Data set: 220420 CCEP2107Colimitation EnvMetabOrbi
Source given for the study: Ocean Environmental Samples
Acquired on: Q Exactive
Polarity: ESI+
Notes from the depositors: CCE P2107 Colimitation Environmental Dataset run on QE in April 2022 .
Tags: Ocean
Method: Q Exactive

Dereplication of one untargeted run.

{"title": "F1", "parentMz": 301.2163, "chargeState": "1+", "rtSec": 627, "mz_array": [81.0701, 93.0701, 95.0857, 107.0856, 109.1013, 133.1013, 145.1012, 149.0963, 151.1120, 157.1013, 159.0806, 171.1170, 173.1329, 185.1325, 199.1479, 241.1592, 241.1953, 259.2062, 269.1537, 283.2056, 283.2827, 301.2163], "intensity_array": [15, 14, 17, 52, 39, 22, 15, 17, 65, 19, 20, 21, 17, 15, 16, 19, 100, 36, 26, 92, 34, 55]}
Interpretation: The ion is C20H29O2+. Confidence 1.00.
Assigned peaks: 81.0701: C6H9+; 93.0701: C7H9+; 95.0857: C7H11+; 107.0856: C8H11+ (loss of C12H18O2); 109.1013: C8H13+ (loss of C12H16O2); 133.1013: C10H13+ (loss of C10H16O2); 145.1012: C11H13+ (loss of C9H16O2); 149.0963: C10H13O+ (loss of C10H16O); 151.1120: C10H15O+ (loss of C10H14O); 157.1013: C12H13+ (loss of C8H16O2); 159.0806: C11H11O+ (loss of C9H18O); 171.1170: C13H15+ (loss of C7H14O2); 173.1329: C13H17+ (loss of C7H12O2); 185.1325: C14H17+ (loss of C6H12O2); 199.1479: C15H19+ (loss of C5H10O2); 241.1592: C17H21O+ (loss of C3H8O); 241.1953: C18H25+ (loss of C2H4O2); 259.2062: C18H27O+ (loss of C2H2O); 283.2056: C20H27O+ (loss of H2O); 301.2163: precursor

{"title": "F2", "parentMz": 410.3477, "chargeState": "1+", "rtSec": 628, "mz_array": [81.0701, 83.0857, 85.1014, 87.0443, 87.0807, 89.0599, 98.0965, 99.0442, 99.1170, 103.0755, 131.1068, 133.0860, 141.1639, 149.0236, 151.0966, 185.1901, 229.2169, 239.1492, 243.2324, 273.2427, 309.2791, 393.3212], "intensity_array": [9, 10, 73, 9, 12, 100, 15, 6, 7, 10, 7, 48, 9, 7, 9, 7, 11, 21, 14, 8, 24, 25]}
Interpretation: Likely formula C21H44O6 ([M+NH4]+, ion C21H48NO6+). Confidence 0.95.
Assigned peaks: 81.0701: C6H9+; 83.0857: C6H11+; 85.1014: C6H13+; 87.0443: C4H7O2+; 87.0807: C5H11O+; 99.0442: C5H7O2+; 99.1170: C7H15+; 103.0755: C5H11O2+; 131.1068: C7H15O2+; 141.1639: C10H21+; 151.0966: C6H15O4+; 185.1901: C12H25O+; 239.1492: C10H23O6+ (loss of C11H25N); 309.2791: C20H37O2+ (loss of CH11NO4); 393.3212: C21H45O6+ (loss of NH3)

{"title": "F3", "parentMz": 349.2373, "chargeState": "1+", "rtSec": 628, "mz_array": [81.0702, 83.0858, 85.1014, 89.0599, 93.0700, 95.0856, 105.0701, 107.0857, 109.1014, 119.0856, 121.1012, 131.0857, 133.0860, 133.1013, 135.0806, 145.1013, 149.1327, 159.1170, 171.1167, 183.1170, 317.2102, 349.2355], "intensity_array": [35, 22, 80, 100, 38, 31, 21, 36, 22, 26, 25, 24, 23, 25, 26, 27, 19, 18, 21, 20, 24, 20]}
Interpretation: Likely formula C21H32O4 ([M+H]+, ion C21H33O4+). Confidence 0.95.
Assigned peaks: 81.0702: C6H9+; 83.0858: C6H11+; 85.1014: C6H13+; 93.0700: C7H9+; 95.0856: C7H11+; 105.0701: C8H9+; 107.0857: C8H11+; 109.1014: C8H13+; 119.0856: C9H11+; 121.1012: C9H13+; 131.0857: C10H11+; 133.1013: C10H13+; 135.0806: C9H11O+; 145.1013: C11H13+; 149.1327: C11H17+; 159.1170: C12H15+ (loss of C9H18O4); 171.1167: C13H15+ (loss of C8H18O4); 183.1170: C14H15+ (loss of C7H18O4); 349.2355: precursor

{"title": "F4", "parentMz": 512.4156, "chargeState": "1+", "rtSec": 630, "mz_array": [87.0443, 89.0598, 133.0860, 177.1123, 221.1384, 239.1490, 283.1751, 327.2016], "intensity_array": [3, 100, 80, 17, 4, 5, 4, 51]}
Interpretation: Likely formula C26H54O8 ([M+NH4]+, ion C26H58NO8+). Likely class: Organooxygen compounds. Confidence 0.96.
Structure candidates for C26H54O8 [M+NH4]+, most likely first: Dodecylheptaglycol, CCCCCCCCCCCCOCCOCCOCCOCCOCCOCCOCCO 30%; CCCCCCCCCCC(C)OCCOCCOCCOCCOCCOCCOCCO (in silico) 5%; none of these 65%
Assigned peaks: 89.0598: C4H9O2+; 133.0860: C6H13O3+; 177.1123: C8H17O4+; 239.1490: C10H23O6+; 283.1751: C12H27O7+; 327.2016: C14H31O8+ (loss of C12H27N)

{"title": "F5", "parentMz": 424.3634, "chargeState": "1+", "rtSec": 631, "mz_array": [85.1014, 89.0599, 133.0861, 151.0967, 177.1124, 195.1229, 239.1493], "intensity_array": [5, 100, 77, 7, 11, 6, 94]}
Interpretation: [M+NH4]+ of C22H46O6: Laureth-5, CCCCCCCCCCCCOCCOCCOCCOCCOCCO, or an isomer much like it. Likely class: Organooxygen compounds. Confidence 0.93.
Structure candidates for C22H46O6 [M+NH4]+, most likely first: Laureth-5, CCCCCCCCCCCCOCCOCCOCCOCCOCCO 49%; none of these 51%
Assigned peaks: 85.1014: C6H13+; 151.0967: C6H15O4+; 195.1229: C8H19O5+; 239.1493: C10H23O6+ (loss of C12H27N)

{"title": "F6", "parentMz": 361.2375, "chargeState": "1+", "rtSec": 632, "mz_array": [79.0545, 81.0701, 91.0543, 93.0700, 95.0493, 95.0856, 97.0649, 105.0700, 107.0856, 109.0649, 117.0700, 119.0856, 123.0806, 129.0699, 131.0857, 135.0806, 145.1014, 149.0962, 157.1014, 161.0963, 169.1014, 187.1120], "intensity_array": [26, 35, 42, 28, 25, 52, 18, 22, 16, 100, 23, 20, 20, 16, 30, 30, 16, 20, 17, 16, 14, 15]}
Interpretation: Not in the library, but it fragments like Hydrocortisone (CC12CCC(=O)C=C1CCC1C2C(O)CC2(C)C1CCC2(O)C(=O)CO) offset by -1.9793 = +CH2 -O. Ion C22H33O4+, neutral C22H32O4. The formula is firmer than the structure.
Assigned peaks: 79.0545: C6H7+; 81.0701: C6H9+; 91.0543: C7H7+; 93.0700: C7H9+; 95.0493: C6H7O+; 95.0856: C7H11+; 97.0649: C6H9O+; 105.0700: C8H9+; 107.0856: C8H11+; 109.0649: C7H9O+; 117.0700: C9H9+; 119.0856: C9H11+; 123.0806: C8H11O+; 129.0699: C10H9+; 131.0857: C10H11+; 135.0806: C9H11O+; 145.1014: C11H13+; 157.1014: C12H13+; 161.0963: C11H13O+; 169.1014: C13H13+ (loss of C9H20O4)

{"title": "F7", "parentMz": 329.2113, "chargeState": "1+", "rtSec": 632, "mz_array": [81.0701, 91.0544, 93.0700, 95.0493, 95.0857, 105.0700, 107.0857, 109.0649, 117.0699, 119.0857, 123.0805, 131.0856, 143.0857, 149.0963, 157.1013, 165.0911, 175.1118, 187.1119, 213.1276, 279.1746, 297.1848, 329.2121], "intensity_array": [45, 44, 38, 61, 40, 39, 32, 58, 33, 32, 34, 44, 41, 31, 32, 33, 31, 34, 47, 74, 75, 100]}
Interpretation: The ion is C21H29O3+. Confidence 1.00.
Assigned peaks: 81.0701: C6H9+; 91.0544: C7H7+; 93.0700: C7H9+; 95.0493: C6H7O+; 95.0857: C7H11+; 105.0700: C8H9+; 107.0857: C8H11+; 109.0649: C7H9O+; 117.0699: C9H9+; 119.0857: C9H11+; 123.0805: C8H11O+; 131.0856: C10H11+ (loss of C11H18O3); 143.0857: C11H11+ (loss of C10H18O3); 149.0963: C10H13O+ (loss of C11H16O2); 157.1013: C12H13+ (loss of C9H16O3); 165.0911: C10H13O2+ (loss of C11H16O); 175.1118: C12H15O+ (loss of C9H14O2); 187.1119: C13H15O+ (loss of C8H14O2); 213.1276: C15H17O+ (loss of C6H12O2); 279.1746: C20H23O+ (loss of CH6O2); 297.1848: C20H25O2+ (loss of CH4O); 329.2121: precursor

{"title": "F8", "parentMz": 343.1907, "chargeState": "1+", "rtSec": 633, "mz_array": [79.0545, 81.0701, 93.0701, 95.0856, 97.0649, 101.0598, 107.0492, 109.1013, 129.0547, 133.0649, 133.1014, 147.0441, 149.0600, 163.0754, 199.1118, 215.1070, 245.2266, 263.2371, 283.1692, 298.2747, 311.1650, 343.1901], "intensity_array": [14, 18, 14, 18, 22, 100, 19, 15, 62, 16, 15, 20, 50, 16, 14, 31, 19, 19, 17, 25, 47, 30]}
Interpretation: The ion is C21H27O4+. Confidence 0.98.
Assigned peaks: 79.0545: C6H7+; 81.0701: C6H9+; 93.0701: C7H9+; 95.0856: C7H11+; 97.0649: C6H9O+; 101.0598: C5H9O2+; 107.0492: C7H7O+; 109.1013: C8H13+; 129.0547: C6H9O3+; 133.0649: C9H9O+; 133.1014: C10H13+; 147.0441: C9H7O2+ (loss of C12H20O2); 149.0600: C9H9O2+ (loss of C12H18O2); 163.0754: C10H11O2+ (loss of C11H16O2); 199.1118: C14H15O+ (loss of C7H12O3); 215.1070: C14H15O2+ (loss of C7H12O2); 283.1692: C19H23O2+ (loss of C2H4O2); 311.1650: C20H23O3+ (loss of CH4O); 343.1901: precursor

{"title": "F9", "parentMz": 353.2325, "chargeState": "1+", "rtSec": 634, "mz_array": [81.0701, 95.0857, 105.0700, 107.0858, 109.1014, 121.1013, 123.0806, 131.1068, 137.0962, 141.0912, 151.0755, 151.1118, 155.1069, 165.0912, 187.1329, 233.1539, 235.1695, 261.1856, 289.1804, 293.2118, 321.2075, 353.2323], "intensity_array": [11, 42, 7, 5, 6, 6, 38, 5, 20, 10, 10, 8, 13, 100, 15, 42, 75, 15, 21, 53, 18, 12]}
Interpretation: The ion is C20H33O5+. Confidence 1.00.
Assigned peaks: 81.0701: C6H9+; 95.0857: C7H11+; 105.0700: C8H9+; 107.0858: C8H11+; 109.1014: C8H13+; 121.1013: C9H13+; 123.0806: C8H11O+; 131.1068: C7H15O2+; 137.0962: C9H13O+; 141.0912: C8H13O2+; 151.0755: C9H11O2+; 151.1118: C10H15O+; 155.1069: C9H15O2+ (loss of C11H18O3); 165.0912: C10H13O2+ (loss of C10H20O3); 187.1329: C10H19O3+ (loss of C10H14O2); 233.1539: C15H21O2+ (loss of C5H12O3); 235.1695: C15H23O2+ (loss of C5H10O3); 261.1856: C17H25O2+ (loss of C3H8O3); 289.1804: C18H25O3+ (loss of C2H8O2); 293.2118: C18H29O3+ (loss of C2H4O2); 353.2323: precursor

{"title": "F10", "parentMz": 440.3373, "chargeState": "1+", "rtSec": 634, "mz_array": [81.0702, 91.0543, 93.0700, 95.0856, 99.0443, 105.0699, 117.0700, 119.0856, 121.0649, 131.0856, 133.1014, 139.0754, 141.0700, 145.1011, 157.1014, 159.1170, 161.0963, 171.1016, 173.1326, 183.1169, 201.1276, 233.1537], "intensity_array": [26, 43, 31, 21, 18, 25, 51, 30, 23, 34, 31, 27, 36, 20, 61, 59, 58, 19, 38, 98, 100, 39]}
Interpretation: Tentative composition C25H46NO5+. Confidence 0.88.
Assigned peaks: 81.0702: C6H9+; 91.0543: C7H7+; 93.0700: C7H9+; 95.0856: C7H11+; 99.0443: C5H7O2+; 105.0699: C8H9+; 117.0700: C9H9+; 119.0856: C9H11+; 121.0649: C8H9O+; 131.0856: C10H11+; 133.1014: C10H13+; 139.0754: C8H11O2+; 141.0700: C11H9+; 145.1011: C11H13+; 157.1014: C12H13+; 159.1170: C12H15+; 161.0963: C11H13O+; 171.1016: C9H15O3+; 173.1326: C13H17+; 183.1169: C14H15+; 201.1276: C14H17O+; 233.1537: C15H21O2+

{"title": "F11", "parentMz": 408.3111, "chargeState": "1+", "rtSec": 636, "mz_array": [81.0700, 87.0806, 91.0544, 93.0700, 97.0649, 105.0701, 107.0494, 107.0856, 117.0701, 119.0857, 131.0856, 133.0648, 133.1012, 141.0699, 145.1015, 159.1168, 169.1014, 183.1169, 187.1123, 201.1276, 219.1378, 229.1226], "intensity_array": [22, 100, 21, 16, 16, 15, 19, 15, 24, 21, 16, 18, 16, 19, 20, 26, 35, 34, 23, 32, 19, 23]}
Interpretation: Tentative composition C24H42NO4+. Confidence 0.84.
Assigned peaks: 81.0700: C6H9+; 87.0806: C5H11O+; 91.0544: C7H7+; 93.0700: C7H9+; 97.0649: C6H9O+; 105.0701: C8H9+; 107.0494: C7H7O+; 107.0856: C8H11+; 117.0701: C9H9+; 119.0857: C9H11+; 131.0856: C10H11+; 133.0648: C9H9O+; 133.1012: C10H13+; 141.0699: C11H9+; 145.1015: C11H13+; 159.1168: C12H15+; 169.1014: C13H13+; 183.1169: C14H15+; 187.1123: C13H15O+; 201.1276: C14H17O+; 219.1378: C14H19O2+ (loss of C10H23NO2)

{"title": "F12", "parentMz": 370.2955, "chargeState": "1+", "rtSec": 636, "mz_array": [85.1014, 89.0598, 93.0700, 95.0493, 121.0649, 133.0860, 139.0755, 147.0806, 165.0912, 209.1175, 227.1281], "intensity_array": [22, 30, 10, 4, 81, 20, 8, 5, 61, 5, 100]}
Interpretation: Likely formula C21H36O4 ([M+NH4]+, ion C21H40NO4+). Confidence 0.99.
Structure candidates for C21H36O4 [M+NH4]+, most likely first: CCCCCCC(C)(C)c1ccc(OCCOCCOCCO)cc1 29%; none of these 71%
Assigned peaks: 85.1014: C6H13+; 93.0700: C7H9+; 95.0493: C6H7O+; 121.0649: C8H9O+; 139.0755: C8H11O2+; 147.0806: C10H11O+; 165.0912: C10H13O2+; 227.1281: C12H19O4+ (loss of C9H21N)

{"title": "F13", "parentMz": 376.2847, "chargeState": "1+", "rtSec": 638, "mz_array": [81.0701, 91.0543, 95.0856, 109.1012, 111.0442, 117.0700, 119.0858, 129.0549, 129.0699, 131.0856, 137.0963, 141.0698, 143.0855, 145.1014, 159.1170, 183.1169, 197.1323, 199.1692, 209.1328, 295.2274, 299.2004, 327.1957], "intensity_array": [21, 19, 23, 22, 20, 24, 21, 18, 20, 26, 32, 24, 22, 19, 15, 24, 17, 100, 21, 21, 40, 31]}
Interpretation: The ion is C23H38NO3+. Confidence 0.99.
Assigned peaks: 81.0701: C6H9+; 91.0543: C7H7+; 95.0856: C7H11+; 109.1012: C8H13+; 111.0442: C6H7O2+; 117.0700: C9H9+; 119.0858: C9H11+; 129.0549: C6H9O3+; 129.0699: C10H9+; 131.0856: C10H11+; 137.0963: C9H13O+; 141.0698: C11H9+; 143.0855: C11H11+; 145.1014: C11H13+; 159.1170: C12H15+; 183.1169: C14H15+ (loss of C9H23NO3); 197.1323: C15H17+ (loss of C8H21NO3); 199.1692: C12H23O2+ (loss of C11H15NO); 295.2274: C18H31O3+ (loss of C5H7N); 299.2004: C20H27O2+ (loss of C3H11NO)

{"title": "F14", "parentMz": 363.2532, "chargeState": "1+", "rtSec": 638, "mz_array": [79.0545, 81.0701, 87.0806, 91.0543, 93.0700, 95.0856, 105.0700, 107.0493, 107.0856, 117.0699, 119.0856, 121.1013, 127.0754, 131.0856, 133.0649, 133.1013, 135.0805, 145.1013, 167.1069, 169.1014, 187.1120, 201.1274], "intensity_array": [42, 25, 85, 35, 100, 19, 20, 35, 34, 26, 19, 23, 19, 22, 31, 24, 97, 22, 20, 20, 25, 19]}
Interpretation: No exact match. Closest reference: Canrenoic acid, CC12CCC(=O)C=C1C=CC1C2CCC2(C)C1CCC2(O)CCC(=O)O ([M+H]+ 359.2217), shifted by +4.0313 (+H4). So [M+H]+ of C22H34O4. Treat the relationship as a lead only.
Assigned peaks: 79.0545: C6H7+; 81.0701: C6H9+; 87.0806: C5H11O+; 91.0543: C7H7+; 93.0700: C7H9+; 95.0856: C7H11+; 105.0700: C8H9+; 107.0493: C7H7O+; 107.0856: C8H11+; 117.0699: C9H9+; 119.0856: C9H11+; 121.1013: C9H13+; 131.0856: C10H11+; 133.0649: C9H9O+; 133.1013: C10H13+; 135.0805: C9H11O+; 145.1013: C11H13+; 169.1014: C13H13+ (loss of C9H22O4); 187.1120: C13H15O+ (loss of C9H20O3)

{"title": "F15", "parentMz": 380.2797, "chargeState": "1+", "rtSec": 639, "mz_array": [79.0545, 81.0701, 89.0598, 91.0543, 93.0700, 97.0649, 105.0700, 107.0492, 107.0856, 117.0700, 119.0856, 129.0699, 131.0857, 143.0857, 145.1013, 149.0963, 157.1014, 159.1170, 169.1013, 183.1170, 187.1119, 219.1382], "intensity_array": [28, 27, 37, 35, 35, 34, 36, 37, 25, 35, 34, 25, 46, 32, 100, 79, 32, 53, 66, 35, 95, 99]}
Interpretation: Likely formula C22H34O4 ([M+NH4]+, ion C22H38NO4+). Confidence 0.98.
Assigned peaks: 79.0545: C6H7+; 81.0701: C6H9+; 91.0543: C7H7+; 93.0700: C7H9+; 97.0649: C6H9O+; 105.0700: C8H9+; 107.0492: C7H7O+; 107.0856: C8H11+; 117.0700: C9H9+; 119.0856: C9H11+; 129.0699: C10H9+; 131.0857: C10H11+; 143.0857: C11H11+; 145.1013: C11H13+; 149.0963: C10H13O+; 157.1014: C12H13+; 159.1170: C12H15+; 169.1013: C13H13+; 183.1170: C14H15+ (loss of C8H23NO4); 187.1119: C13H15O+ (loss of C9H23NO3); 219.1382: C14H19O2+ (loss of C8H19NO2)

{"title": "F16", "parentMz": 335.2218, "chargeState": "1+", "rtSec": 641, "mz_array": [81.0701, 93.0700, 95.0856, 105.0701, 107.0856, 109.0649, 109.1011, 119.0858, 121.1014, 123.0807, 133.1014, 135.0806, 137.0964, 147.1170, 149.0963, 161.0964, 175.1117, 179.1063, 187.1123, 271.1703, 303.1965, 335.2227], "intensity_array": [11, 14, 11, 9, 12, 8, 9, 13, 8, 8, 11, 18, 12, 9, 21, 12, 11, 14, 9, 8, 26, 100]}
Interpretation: The ion is C20H31O4+. Confidence 1.00.
Assigned peaks: 81.0701: C6H9+; 93.0700: C7H9+; 95.0856: C7H11+; 105.0701: C8H9+; 107.0856: C8H11+; 109.0649: C7H9O+; 109.1011: C8H13+; 119.0858: C9H11+; 121.1014: C9H13+; 123.0807: C8H11O+; 133.1014: C10H13+; 135.0806: C9H11O+; 137.0964: C9H13O+ (loss of C11H18O3); 147.1170: C11H15+ (loss of C9H16O4); 149.0963: C10H13O+ (loss of C10H18O3); 161.0964: C11H13O+ (loss of C9H18O3); 175.1117: C12H15O+ (loss of C8H16O3); 179.1063: C11H15O2+ (loss of C9H16O2); 187.1123: C13H15O+ (loss of C7H16O3); 271.1703: C18H23O2+ (loss of C2H8O2); 303.1965: C19H27O3+ (loss of CH4O); 335.2227: precursor

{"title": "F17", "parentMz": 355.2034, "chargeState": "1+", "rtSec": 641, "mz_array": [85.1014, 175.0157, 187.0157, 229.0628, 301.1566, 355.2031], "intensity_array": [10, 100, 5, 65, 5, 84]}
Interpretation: Likely formula C19H31O4P ([M+H]+, ion C19H32O4P+). Likely class: Organic phosphoric acids and derivatives. Confidence 0.93.
Assigned peaks: 85.1014: C6H13+; 175.0157: C6H8O4P+ (loss of C13H24); 187.0157: C7H8O4P+ (loss of C12H24); 229.0628: C10H14O4P+ (loss of C9H18); 301.1566: C15H26O4P+ (loss of C4H6); 355.2031: precursor

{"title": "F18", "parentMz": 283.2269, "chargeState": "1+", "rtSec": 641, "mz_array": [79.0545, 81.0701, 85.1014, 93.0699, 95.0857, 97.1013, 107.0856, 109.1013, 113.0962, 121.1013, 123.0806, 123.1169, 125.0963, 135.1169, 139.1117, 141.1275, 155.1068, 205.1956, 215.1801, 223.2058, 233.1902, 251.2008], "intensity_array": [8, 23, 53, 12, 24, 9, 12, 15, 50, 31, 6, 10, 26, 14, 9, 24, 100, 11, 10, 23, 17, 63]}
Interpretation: The ion is C17H31O3+. Confidence 1.00.
Assigned peaks: 79.0545: C6H7+; 81.0701: C6H9+; 85.1014: C6H13+ (loss of C11H18O3); 93.0699: C7H9+ (loss of C10H22O3); 95.0857: C7H11+ (loss of C10H20O3); 97.1013: C7H13+ (loss of C10H18O3); 107.0856: C8H11+ (loss of C9H20O3); 109.1013: C8H13+ (loss of C9H18O3); 113.0962: C7H13O+ (loss of C10H18O2); 121.1013: C9H13+ (loss of C8H18O3); 123.0806: C8H11O+ (loss of C9H20O2); 123.1169: C9H15+ (loss of C8H16O3); 125.0963: C8H13O+ (loss of C9H18O2); 135.1169: C10H15+ (loss of C7H16O3); 139.1117: C9H15O+ (loss of C8H16O2); 141.1275: C9H17O+ (loss of C8H14O2); 155.1068: C9H15O2+ (loss of C8H16O); 205.1956: C15H25+ (loss of C2H6O3); 215.1801: C16H23+ (loss of CH8O3); 223.2058: C15H27O+ (loss of C2H4O2); 233.1902: C16H25O+ (loss of CH6O2); 251.2008: C16H27O2+ (loss of CH4O)

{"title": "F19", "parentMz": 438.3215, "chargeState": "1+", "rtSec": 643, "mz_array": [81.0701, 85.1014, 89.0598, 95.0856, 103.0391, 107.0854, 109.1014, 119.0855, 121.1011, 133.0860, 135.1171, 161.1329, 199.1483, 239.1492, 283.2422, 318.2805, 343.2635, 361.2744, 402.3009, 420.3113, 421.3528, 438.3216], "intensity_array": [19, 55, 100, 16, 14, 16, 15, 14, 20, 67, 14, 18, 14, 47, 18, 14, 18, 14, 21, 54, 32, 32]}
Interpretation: The ion is C25H44NO5+. Confidence 0.97.
Assigned peaks: 81.0701: C6H9+; 85.1014: C6H13+; 95.0856: C7H11+; 103.0391: C4H7O3+; 107.0854: C8H11+; 109.1014: C8H13+; 119.0855: C9H11+; 121.1011: C9H13+; 135.1171: C10H15+; 161.1329: C12H17+; 199.1483: C15H19+; 343.2635: C23H35O2+ (loss of C2H9NO3); 361.2744: C23H37O3+ (loss of C2H7NO2); 402.3009: C25H40NO3+ (loss of 2 H2O); 420.3113: C25H42NO4+ (loss of H2O); 438.3216: precursor

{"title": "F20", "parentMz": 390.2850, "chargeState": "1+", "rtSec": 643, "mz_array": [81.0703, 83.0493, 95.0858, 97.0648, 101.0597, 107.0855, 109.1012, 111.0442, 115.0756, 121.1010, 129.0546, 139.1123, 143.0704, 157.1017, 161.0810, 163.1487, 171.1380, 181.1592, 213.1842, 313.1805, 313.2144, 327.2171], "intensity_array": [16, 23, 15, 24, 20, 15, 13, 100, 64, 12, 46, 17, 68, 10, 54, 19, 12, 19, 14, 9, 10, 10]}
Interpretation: Likely formula C20H36O6 ([M+NH4]+, ion C20H40NO6+). Confidence 0.97.
Assigned peaks: 81.0703: C6H9+; 83.0493: C5H7O+; 95.0858: C7H11+; 97.0648: C6H9O+; 101.0597: C5H9O2+; 107.0855: C8H11+; 109.1012: C8H13+; 111.0442: C6H7O2+; 115.0756: C6H11O2+; 121.1010: C9H13+; 129.0546: C6H9O3+; 139.1123: C9H15O+; 143.0704: C7H11O3+; 157.1017: C12H13+; 161.0810: C7H13O4+; 163.1487: C12H19+; 171.1380: C10H19O2+; 181.1592: C12H21O+; 213.1842: C13H25O2+ (loss of C7H15NO4); 327.2171: C18H31O5+ (loss of C2H9NO)
